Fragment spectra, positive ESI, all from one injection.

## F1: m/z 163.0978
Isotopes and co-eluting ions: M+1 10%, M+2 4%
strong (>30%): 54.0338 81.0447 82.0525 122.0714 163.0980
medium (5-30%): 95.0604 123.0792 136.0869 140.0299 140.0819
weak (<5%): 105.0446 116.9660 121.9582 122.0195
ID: Main product ions: 122.0714 C6H8N3+, 54.0338 C3H4N+. The ion is C8H11N4+. (p = 1.00). tR 729 s. Energy setting: 35.

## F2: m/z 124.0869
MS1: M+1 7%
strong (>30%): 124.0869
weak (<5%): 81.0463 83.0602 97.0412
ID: The ion is C6H10N3+. (p = 1.00). tR 729 s. Energy setting: 35.

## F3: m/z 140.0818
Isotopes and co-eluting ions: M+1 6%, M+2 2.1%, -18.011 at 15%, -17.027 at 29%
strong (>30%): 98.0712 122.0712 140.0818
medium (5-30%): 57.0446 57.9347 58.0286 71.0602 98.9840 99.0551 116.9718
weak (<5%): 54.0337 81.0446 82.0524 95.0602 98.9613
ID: Main product ions: 122.0712 C6H8N3+, 98.0712 C4H8N3+. The ion is C6H10N3O+. Likely class: Organonitrogen compounds. (p = 1.00). tR 730 s. Energy setting: 35.

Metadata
Species: Homo sapiens
Instrument: Thermo Orbitrap Fusion Lumos Tribrid
Study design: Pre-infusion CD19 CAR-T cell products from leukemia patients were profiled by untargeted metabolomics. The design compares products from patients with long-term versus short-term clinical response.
This injection: material: pre-infusion CD19 CAR-T cells; method: reversed-phase positive mode; clinical group: leukemia; outcome: Short term responders; sample source: CAR-T cells
Study: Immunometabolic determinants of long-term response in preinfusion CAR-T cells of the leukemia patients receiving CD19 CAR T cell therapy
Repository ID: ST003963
